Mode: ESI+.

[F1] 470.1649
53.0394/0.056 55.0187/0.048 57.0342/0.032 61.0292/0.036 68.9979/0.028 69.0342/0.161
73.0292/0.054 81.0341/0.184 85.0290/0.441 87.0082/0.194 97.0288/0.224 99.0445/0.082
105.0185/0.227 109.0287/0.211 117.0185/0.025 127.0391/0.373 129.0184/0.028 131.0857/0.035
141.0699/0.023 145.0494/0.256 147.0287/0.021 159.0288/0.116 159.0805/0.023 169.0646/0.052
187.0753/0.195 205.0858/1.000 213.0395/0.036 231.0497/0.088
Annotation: C21H28NO11+; most likely C21H24O11 as [M+NH4]+. No structure assigned. Collision energy 27.5.
Structure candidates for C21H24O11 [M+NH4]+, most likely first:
0.34 7-Hydroxybutylidenephthalide 7-(6-malonylglucoside), CCCC=C1OC(=O)c2c(OC3OC(COC(=O)CC(=O)O)C(O)C(O)C3O)cccc21
0.66 none of these
Fragment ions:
53.0394: C4H5+
55.0187: C3H3O+
69.0342: C4H5O+
73.0292: C3H5O2+
81.0341: C5H5O+
85.0290: C4H5O2+
87.0082: C3H3O3+
97.0288: C5H5O2+
99.0445: C5H7O2+
105.0185: C3H5O4+
109.0287: C6H5O2+
127.0391: C6H7O3+
145.0494: C6H9O4+
159.0288: C6H7O5+
169.0646: C12H9O+
187.0753: C12H11O2+
205.0858: C12H13O3+
231.0497: C9H11O7+

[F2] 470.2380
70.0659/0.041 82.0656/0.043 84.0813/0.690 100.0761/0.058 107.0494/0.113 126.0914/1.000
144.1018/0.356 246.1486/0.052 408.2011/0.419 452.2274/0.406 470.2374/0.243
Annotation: Tentative composition C23H36NO9+. Collision energy 27.5.
Fragment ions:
70.0659: C4H8N+
82.0656: C5H8N+
84.0813: C5H10N+
100.0761: C5H10NO+
107.0494: C7H7O+
126.0914: C7H12NO+
144.1018: C7H14NO2+
246.1486: C15H20NO2+
408.2011: C21H30NO7+
452.2274: C23H34NO8+
470.2374: precursor

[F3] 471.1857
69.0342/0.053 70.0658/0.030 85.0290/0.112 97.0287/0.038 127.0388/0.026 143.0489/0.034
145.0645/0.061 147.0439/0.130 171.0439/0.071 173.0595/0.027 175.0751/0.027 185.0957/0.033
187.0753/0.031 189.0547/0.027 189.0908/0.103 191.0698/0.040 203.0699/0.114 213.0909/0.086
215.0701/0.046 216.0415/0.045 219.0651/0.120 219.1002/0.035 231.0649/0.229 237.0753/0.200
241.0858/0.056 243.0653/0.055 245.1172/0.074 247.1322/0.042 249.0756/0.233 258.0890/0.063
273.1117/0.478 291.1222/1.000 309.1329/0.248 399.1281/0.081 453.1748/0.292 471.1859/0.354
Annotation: C22H31O11+; most likely C22H30O11 as [M+H]+. No structure assigned. Collision energy 27.5.
Fragment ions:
69.0342: C4H5O+
85.0290: C4H5O2+
145.0645: C10H9O+
147.0439: C9H7O2+
171.0439: C11H7O2+
189.0908: C12H13O2+
191.0698: C11H11O3+
203.0699: C12H11O3+
213.0909: C14H13O2+
215.0701: C13H11O3+
219.0651: C12H11O4+
231.0649: C13H11O4+
237.0753: C12H13O5+
241.0858: C15H13O3+
243.0653: C14H11O4+
245.1172: C15H17O3+
247.1322: C15H19O3+
249.0756: C13H13O5+
273.1117: C16H17O4+
291.1222: C16H19O5+
309.1329: C16H21O6+
399.1281: C18H23O10+
453.1748: C22H29O10+
471.1859: precursor

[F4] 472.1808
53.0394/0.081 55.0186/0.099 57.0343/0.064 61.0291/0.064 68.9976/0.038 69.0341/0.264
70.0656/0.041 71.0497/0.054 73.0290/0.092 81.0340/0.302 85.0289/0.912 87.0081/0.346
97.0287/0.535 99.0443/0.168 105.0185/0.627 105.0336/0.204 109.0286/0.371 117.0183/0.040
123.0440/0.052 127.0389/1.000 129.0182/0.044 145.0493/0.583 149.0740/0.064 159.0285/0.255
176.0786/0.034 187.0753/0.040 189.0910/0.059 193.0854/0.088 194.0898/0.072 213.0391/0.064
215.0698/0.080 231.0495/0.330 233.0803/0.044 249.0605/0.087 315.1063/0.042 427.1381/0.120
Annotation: C21H30NO11+; most likely C21H26O11 as [M+NH4]+. No structure assigned. Collision energy 27.5.
Fragment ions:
53.0394: C4H5+
55.0186: C3H3O+
57.0343: C3H5O+
61.0291: C2H5O2+
69.0341: C4H5O+
71.0497: C4H7O+
73.0290: C3H5O2+
81.0340: C5H5O+
85.0289: C4H5O2+
87.0081: C3H3O3+
97.0287: C5H5O2+
99.0443: C5H7O2+
105.0185: C3H5O4+
105.0336: C7H5O+
109.0286: C6H5O2+
117.0183: C4H5O4+
123.0440: C7H7O2+
127.0389: C6H7O3+
129.0182: C5H5O4+
145.0493: C6H9O4+
159.0285: C6H7O5+
187.0753: C12H11O2+
189.0910: C12H13O2+
193.0854: C11H13O3+
213.0391: C9H9O6+
215.0698: C13H11O3+
231.0495: C9H11O7+
233.0803: C13H13O4+
249.0605: C9H13O8+

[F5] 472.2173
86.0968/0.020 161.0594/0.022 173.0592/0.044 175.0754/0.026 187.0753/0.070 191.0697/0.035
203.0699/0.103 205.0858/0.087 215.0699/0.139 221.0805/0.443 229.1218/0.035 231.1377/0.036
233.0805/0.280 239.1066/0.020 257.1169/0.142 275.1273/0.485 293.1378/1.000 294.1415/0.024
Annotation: C22H34NO10+; most likely C22H30O10 as [M+NH4]+. No structure assigned. Collision energy 27.5.
Fragment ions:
173.0592: C11H9O2+
187.0753: C12H11O2+
203.0699: C12H11O3+
205.0858: C12H13O3+
215.0699: C13H11O3+
221.0805: C12H13O4+
233.0805: C13H13O4+
257.1169: C16H17O3+
275.1273: C16H19O4+
293.1378: C16H21O5+

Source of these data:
Species named by the depositors: Coriandrum sativum
Mass spectrometer: Q Exactive
Title: Reference metabolome of Coriandrum sativum, several tissues, redundant spectra removed
